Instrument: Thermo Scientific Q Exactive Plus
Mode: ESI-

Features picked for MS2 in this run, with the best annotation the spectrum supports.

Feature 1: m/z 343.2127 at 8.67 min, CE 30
77.9456:1
79.9573:7
83.0501:3 "C5H7O-"
95.0500:1 "C6H7O-"
97.0660:2 "C6H9O-"
113.0605:1 "C6H9O2-"
123.0819:1 "C8H11O-"
125.0981:1 "C8H13O-"
135.0816:1 "C9H11O-"
149.0605:3 "C9H9O2-"
163.1120:1 "C11H15O-"
165.0556:2 "C9H9O3-"
171.1027:5 "C9H15O3-"
176.9767:1
199.1336:2 "C11H19O3-"
201.1130:4 "C10H17O4-"
209.1182:17 "C12H17O3-"
211.1337:3 "C12H19O3-"
219.1387:3
229.0178:10
229.1453:5 "C12H21O4-"
281.1755:1 "C16H25O4-"
289.1785:1
301.6940:1
307.1888:1
325.1678:2
325.2032:3 "C18H29O5-"
343.2123:100 "C18H31O6- (precursor)"
Interpretation: Likely formula C18H32O6 ([M-H]-, ion C18H31O6-).

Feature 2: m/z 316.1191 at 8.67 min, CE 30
59.0136:6 "C2H3O2-"
96.9599:2
120.0816:8 "C8H10N-"
124.0762:6 "C7H10NO-"
148.0764:4 "C9H10NO-"
149.0013:2
164.0711:3 "C9H10NO2-"
183.0687:38 "C12H9NO-•"
184.0768:13 "C12H10NO-"
193.0741:3
194.1171:2
212.1081:56 "C14H14NO-"
213.1098:3
225.0644:2
316.1182:100 "C17H18NO5- (precursor)"
Interpretation: Ion formula probably C17H18NO5-.
Structure candidates, most likely first: CCn1c2c(c3cc(C(=O)O)ccc31)CCCC2=O as [M+CH3COO]- (0.05); tolmetin, Cc1ccc(C(=O)c2ccc(CC(=O)O)n2C)cc1 as [M+CH3COO]- (0.04); Cc1c(CC(=O)O)c(=O)c2cc(CC(=O)O)ccc2n1C(C)C as [M-H]- (0.04); none of these (0.87)

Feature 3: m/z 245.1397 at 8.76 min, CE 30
60.0125:3
73.0294:22 "C3H5O2-"
84.0416:3
84.0918:3
112.9312:3
125.0970:4 "C8H13O-"
152.9962:4
153.1286:23 "C10H17O-"
171.1026:69 "C9H15O3-"
183.1389:19 "C11H19O2-"
197.1189:5 "C11H17O3-"
215.1294:16 "C11H19O4-"
227.1299:10 "C12H19O4-"
241.8123:4
245.1394:100 "C12H21O5- (precursor)"
Interpretation: Ion formula C12H21O5-; adduct and structure open.

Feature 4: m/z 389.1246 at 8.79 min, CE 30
59.0138:3 "C2H3O2-"
61.9881:1
69.0756:2
253.0872:1
255.0665:1
257.0822:1 "C15H13O4-"
258.0906:1
270.0901:3 "C16H14O4-•"
271.0971:5 "C16H15O4-"
285.1130:14 "C17H17O4-"
286.1203:7 "C17H18O4-•"
300.0995:1
302.0790:1
311.0923:1
313.1082:3 "C18H17O5-"
316.0930:1
317.0668:1 "C16H13O7-"
317.1028:1 "C17H17O6-"
318.1104:3
329.1031:29 "C18H17O6-"
330.1082:3
343.1203:1
345.1352:5 "C19H21O6-"
362.1020:1
371.1142:4 "C20H19O7-"
389.1240:100 "C20H21O8- (precursor)"
Interpretation: Ion formula C20H21O8-; adduct and structure open.

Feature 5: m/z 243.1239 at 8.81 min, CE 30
99.0087:12 "C4H3O3- (piece *C(=O)CCC(=O)O)"
163.1125:3 "C11H15O-"
181.1231:12 "C11H17O2-"
199.1341:11 "C11H19O3-"
207.1028:21 "C12H15O3-"
225.1132:68 "C12H17O4-"
225.1483:3
226.1169:3
243.1236:100 "C12H19O5- (precursor)"
Interpretation: 4-Oxododecanedioic acid, C12H20O5, [M-H]-, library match (level 2). SMILES O=C(O)CCCCCCCC(=O)CCC(=O)O

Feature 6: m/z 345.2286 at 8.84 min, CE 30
68.0462:10
91.9615:2
143.1080:3 "C8H15O2-"
171.1025:3 "C9H15O3-"
201.1135:12 "C10H17O4-"
209.1546:2 "C13H21O2-"
282.7480:2
324.3234:2
327.1815:3
327.2174:3 "C18H31O5-"
345.2281:100 "C18H33O6- (precursor)"
Interpretation: Ion formula C18H33O6-; adduct and structure open. Likely class: Fatty Acyls.

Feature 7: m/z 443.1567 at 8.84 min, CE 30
68.0403:6
68.0451:4
96.9600:3
121.0294:100 "C7H5O2-"
165.0189:7 "C8H5O4-"
209.0455:71 "C10H9O5-"
399.1297:3
443.1570:50 "C20H27O11- (precursor)"
Interpretation: Likely formula C20H28O11 ([M-H]-, ion C20H27O11-). Likely class: Benzene and substituted derivatives.
Structure candidates for C20H28O11 [M-H]-, most likely first: O=C(O)COCCOCCOCCOCCOC(=O)c1ccc(C(=O)OCCO)cc1 (in silico) (0.15); none of these (0.85)

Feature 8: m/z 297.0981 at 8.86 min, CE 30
58.0397:2
67.8938:7
67.8977:14
69.0346:3 "C4H5O-"
83.0502:6 "C5H7O-"
87.8835:3
111.0813:5 "C7H11O-"
128.0835:3
139.1825:3
149.0966:4 "C10H13O-"
165.1279:4 "C11H17O-"
191.1079:16 "C12H15O2-"
191.1447:3
209.1183:10 "C12H17O3-"
217.7729:2
230.9731:3
235.0977:14 "C13H15O4-"
236.0817:2
253.1082:68 "C13H17O5-"
254.1129:3
297.0982:100 "C14H17O7- (precursor)"
Interpretation: Likely formula C14H18O7 ([M-H]-, ion C14H17O7-).

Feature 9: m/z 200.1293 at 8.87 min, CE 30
116.0717:6 "C5H10NO2-"
130.0873:100 "C6H12NO2-"
155.1077:4 "C9H15O2-"
156.1112:38
156.1388:5 "C9H18NO-"
200.1292:37 "C10H18NO3- (precursor)"
Interpretation: Likely formula C10H19NO3 ([M-H]-, ion C10H18NO3-). Likely class: Carboxylic acids and derivatives.
Structure candidates for C10H19NO3 [M-H]-, most likely first: C4:0 N-Acyl Leucine, CCCC(=O)NC(CC(C)C)C(=O)O (0.26); N-butyryl-isoleucine, CCCC(=O)NC(C(=O)O)C(C)CC (0.05); none of these (0.69)

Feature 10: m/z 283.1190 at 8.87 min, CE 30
125.0979:3
151.1128:10 "C10H15O-"
195.1387:8 "C12H19O2-"
239.1290:100 "C13H19O4-"
239.1668:7
283.1192:80 "C14H19O6- (precursor)"
Interpretation: Likely formula C14H20O6 ([M-H]-, ion C14H19O6-).
Structure candidates for C14H20O6 [M-H]-, most likely first: Cc1c(CCCC(C)O)oc(CCC(=O)O)c1C(=O)O (0.19); CC1OC1C1(C(=O)O)CCCCC1(C(=O)O)C1OC1C (0.05); none of these (0.76)

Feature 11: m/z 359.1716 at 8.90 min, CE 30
59.0138:4 "C2H3O2-"
115.0400:21 "C5H7O3-"
143.0710:4 "C7H11O3-"
181.1234:7 "C11H17O2-"
191.0715:1 "C11H11O3-"
197.1181:2 "C11H17O3-"
199.1342:11 "C11H19O3-"
243.1236:11 "C12H19O5-"
263.1661:2 "C16H23O3-"
279.1603:1 "C16H23O4-"
315.1728:2
323.1503:1 "C17H23O6-"
328.8781:1
341.1602:17 "C17H25O7-"
341.1975:3
342.1637:1
359.1706:100 "C17H27O8- (precursor)"
Interpretation: Ion formula C17H27O8-; adduct and structure open.

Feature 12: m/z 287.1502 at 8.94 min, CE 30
181.1602:1 "C12H21O-"
207.1393:11 "C13H19O2-"
208.1421:1
211.0671:1
225.1497:21 "C13H21O3-"
226.1524:1
243.1589:1 "C13H23O4-"
251.1266:1
269.1395:23 "C14H21O5-"
270.1434:1
287.1501:100 "C14H23O6- (precursor)"
Interpretation: Likely formula C14H24O6 ([M-H]-, ion C14H23O6-).
